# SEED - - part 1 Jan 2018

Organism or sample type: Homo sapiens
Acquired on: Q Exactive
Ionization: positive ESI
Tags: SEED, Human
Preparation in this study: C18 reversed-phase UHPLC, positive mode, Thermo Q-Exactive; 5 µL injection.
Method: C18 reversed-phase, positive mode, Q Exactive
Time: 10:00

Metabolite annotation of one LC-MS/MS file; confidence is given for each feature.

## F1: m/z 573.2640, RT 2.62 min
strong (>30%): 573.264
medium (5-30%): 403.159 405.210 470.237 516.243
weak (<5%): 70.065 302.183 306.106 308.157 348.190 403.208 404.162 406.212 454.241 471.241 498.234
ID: Ion C25H38N6NaO8+, likely [M+Na]+ of C25H38N6O8; structure open. (p = 0.99).
Peak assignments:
- 573.264 precursor
- 70.065 C4H8N+

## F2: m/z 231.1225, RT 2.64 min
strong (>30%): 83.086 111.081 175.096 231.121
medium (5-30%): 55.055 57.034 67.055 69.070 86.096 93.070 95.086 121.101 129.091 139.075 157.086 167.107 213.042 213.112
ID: The ion is C11H19O5+. (p = 0.99).
Peak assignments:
- 231.121 precursor
- 213.112 C11H17O4+ (loss of H2O)
- 175.096 C8H15O4+ (loss of C3H4O)
- 167.107 C10H15O2+ (loss of CH2O2 + H2O)
- 157.086 C8H13O3+ (loss of C3H6O2)
- 139.075 C8H11O2+ (loss of C3H8O3)
- 129.091 C7H13O2+ (loss of C4H6O3)
- 121.101 C9H13+ (loss of C2H6O5)
- 111.081 C7H11O+ (loss of C4H8O4)
- 95.086 C7H11+ (loss of C4H8O5)
- 93.070 C7H9+ (loss of C4H10O5)
- 83.086 C6H11+ (loss of C5H8O5)
- 69.070 C5H9+ (loss of C6H10O5)
- 67.055 C5H7+ (loss of C6H12O5)
- 57.034 C3H5O+ (loss of C8H14O4)
- 55.055 C4H7+ (loss of C7H12O5)
Structure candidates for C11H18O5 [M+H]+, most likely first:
- 0.24 8-(oxiran-2-ylmethoxy)-8-oxooctanoic acid, O=C(O)CCCCCCC(=O)OCC1CO1
- 0.03 O=C1CCCCCCC(=O)OC(CO)CO1 (in silico)
- 0.73 other

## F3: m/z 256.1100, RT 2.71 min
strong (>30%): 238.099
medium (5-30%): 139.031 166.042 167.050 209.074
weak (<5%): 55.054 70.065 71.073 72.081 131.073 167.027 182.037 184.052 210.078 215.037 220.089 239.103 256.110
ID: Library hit: Radafaxine; C13H18ClNO2; [M+H]+; CC1NC(C)(C)COC1(O)c1cccc(Cl)c1. Alternative with the same formula: hydroxybupropion (CC(NC(C)(C)CO)C(=O)c1cccc(Cl)c1).
Peak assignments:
- 256.110 precursor
- 238.099 C13H17ClNO+ (loss of H2O)
- 220.089 C13H15ClN+ (loss of 2 H2O)
- 184.052 C9H11ClNO+ (loss of C4H8O)
- 182.037 C9H9ClNO+ (loss of C4H10O)
- 167.050 C9H10ClN+•
- 166.042 C9H9ClN+ (loss of C4H10O2)
- 139.031 C8H8Cl+ (loss of C5H11NO2)
- 72.081 C4H10N+ (loss of C9H9ClO2)
- 70.065 C4H8N+ (loss of C9H11ClO2)
- 55.054 C4H7+

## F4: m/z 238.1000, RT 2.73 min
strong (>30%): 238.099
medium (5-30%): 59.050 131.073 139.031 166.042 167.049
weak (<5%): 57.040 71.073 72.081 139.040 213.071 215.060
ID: The ion is C13H17ClNO+. (p = 1.00).
Peak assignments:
- 238.099 precursor
- 167.049 C9H10ClN+•
- 166.042 C9H9ClN+ (loss of C4H8O)
- 139.031 C8H8Cl+ (loss of C5H9NO)
- 131.073 C9H9N+•
- 72.081 C4H10N+ (loss of C9H7ClO)
- 59.050 C3H7O+ (loss of C10H10ClN)

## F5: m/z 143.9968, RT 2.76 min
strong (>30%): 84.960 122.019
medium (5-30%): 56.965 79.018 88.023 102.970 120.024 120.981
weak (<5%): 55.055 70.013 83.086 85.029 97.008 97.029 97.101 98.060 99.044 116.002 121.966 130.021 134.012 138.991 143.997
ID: No confident match or formula.

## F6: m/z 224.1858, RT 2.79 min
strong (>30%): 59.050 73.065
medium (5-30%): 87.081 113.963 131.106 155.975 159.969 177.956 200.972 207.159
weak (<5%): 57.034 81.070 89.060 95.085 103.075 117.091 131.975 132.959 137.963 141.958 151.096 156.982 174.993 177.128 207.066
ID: Ion C10H26NO4+, likely [M+NH4]+ of C10H22O4; structure open. Class: Organooxygen compounds. (p = 0.99).
Peak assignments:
- 207.159 C10H23O4+ (loss of NH3)
- 131.106 C7H15O2+ (loss of C3H11NO2)
- 89.060 C4H9O2+ (loss of C6H17NO2)
- 87.081 C5H11O+ (loss of C5H15NO3)
- 73.065 C4H9O+ (loss of C6H17NO3)
- 59.050 C3H7O+ (loss of C7H19NO3)
- 57.034 C3H5O+ (loss of C7H21NO3)
Structure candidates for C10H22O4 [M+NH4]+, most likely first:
- 0.10 COCC(C)OCC(C)OCC(C)O
- 0.09 3-[3-(3-methoxypropoxy)propoxy]propan-1-ol, COCCCOCCCOCCCO
- 0.81 other

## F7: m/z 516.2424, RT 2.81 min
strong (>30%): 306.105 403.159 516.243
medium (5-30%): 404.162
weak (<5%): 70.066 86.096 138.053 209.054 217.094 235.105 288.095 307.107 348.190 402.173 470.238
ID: Ion C23H35N5NaO7+, likely [M+Na]+ of C23H35N5O7; structure open. (p = 0.99).
Peak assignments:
- 516.243 precursor
- 403.159 C17H24N4NaO6+ (loss of C6H11NO)
- 70.066 C4H8N+

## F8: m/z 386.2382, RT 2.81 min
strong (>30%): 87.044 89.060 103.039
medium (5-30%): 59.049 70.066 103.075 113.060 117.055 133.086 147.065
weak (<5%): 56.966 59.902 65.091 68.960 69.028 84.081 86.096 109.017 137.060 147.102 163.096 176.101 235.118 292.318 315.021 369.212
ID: Ion C16H36NO9+, likely [M+NH4]+ of C16H32O9; structure open. (p = 0.97).
Peak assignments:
- 369.212 C16H33O9+ (loss of NH3)
- 147.102 C7H15O3+
- 147.065 C6H11O4+
- 133.086 C6H13O3+
- 117.055 C5H9O3+
- 113.060 C6H9O2+
- 103.075 C5H11O2+
- 103.039 C4H7O3+
- 89.060 C4H9O2+
- 87.044 C4H7O2+
- 59.049 C3H7O+
Structure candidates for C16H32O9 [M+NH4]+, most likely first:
- 0.50 COCCOCCOCCOCCOCCOCCOCC(=O)OC
- 0.08 COCCOCCOCCOCCOCCOCCOCCC(=O)O
- 0.42 other

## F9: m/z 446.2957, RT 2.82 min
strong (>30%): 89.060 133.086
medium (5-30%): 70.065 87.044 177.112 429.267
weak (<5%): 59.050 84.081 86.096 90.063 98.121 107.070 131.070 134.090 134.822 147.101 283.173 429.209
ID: Ion C19H44NO10+, likely [M+NH4]+ of C19H40O10; structure open. Class: Organooxygen compounds. (p = 0.99).
Peak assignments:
- 429.267 C19H41O10+ (loss of NH3)
- 177.112 C8H17O4+
- 133.086 C6H13O3+
- 89.060 C4H9O2+
- 87.044 C4H7O2+
Structure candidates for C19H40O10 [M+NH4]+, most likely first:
- 0.30 nonaethylene glycol monomethyl ether, COCCOCCOCCOCCOCCOCCOCCOCCOCCO
- 0.03 OCCOCCOCCCOCCOCCOCCOCCOCCOCCO (in silico)
- 0.67 other

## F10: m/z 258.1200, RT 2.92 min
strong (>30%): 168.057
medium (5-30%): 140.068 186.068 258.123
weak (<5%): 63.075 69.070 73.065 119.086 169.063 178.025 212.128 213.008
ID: No confident match or formula.

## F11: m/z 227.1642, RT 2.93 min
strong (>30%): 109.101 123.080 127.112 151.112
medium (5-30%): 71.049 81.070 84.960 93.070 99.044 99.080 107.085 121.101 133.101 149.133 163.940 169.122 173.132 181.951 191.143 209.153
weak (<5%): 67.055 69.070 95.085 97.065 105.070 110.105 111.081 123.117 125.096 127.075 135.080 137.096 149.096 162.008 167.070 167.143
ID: The ion is C13H23O3+. (p = 1.00).
Peak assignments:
- 209.153 C13H21O2+ (loss of H2O)
- 191.143 C13H19O+ (loss of 2 H2O)
- 173.132 C13H17+ (loss of 3 H2O)
- 169.122 C10H17O2+ (loss of C3H6O)
- 167.143 C11H19O+ (loss of C2H4O2)
- 151.112 C10H15O+ (loss of C3H8O2)
- 149.133 C11H17+ (loss of C2H6O3)
- 133.101 C10H13+ (loss of C3H10O3)
- 127.112 C8H15O+ (loss of C5H8O2)
- 127.075 C7H11O2+ (loss of C6H12O)
- 125.096 C8H13O+ (loss of C5H10O2)
- 123.117 C9H15+ (loss of C4H8O3)
- 123.080 C8H11O+ (loss of C5H12O2)
- 121.101 C9H13+ (loss of C4H10O3)
- 109.101 C8H13+ (loss of C5H10O3)
- 107.085 C8H11+ (loss of C5H12O3)
- 99.080 C6H11O+ (loss of C7H12O2)
- 99.044 C5H7O2+ (loss of C8H16O)
- 97.065 C6H9O+ (loss of C7H14O2)
- 95.085 C7H11+ (loss of C6H12O3)
- 93.070 C7H9+ (loss of C6H14O3)
- 81.070 C6H9+ (loss of C7H14O3)
- 71.049 C4H7O+ (loss of C9H16O2)
- 69.070 C5H9+ (loss of C8H14O3)

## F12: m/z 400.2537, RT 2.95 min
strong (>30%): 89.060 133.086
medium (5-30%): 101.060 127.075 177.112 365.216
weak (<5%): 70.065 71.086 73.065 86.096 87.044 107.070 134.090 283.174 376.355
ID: Ion C17H38NO9+, likely [M+NH4]+ of C17H34O9; structure open. (p = 0.96).
Peak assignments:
- 365.216 C17H33O8+ (loss of H2O + NH3)
- 177.112 C8H17O4+
- 133.086 C6H13O3+
- 127.075 C7H11O2+
- 101.060 C5H9O2+
- 89.060 C4H9O2+
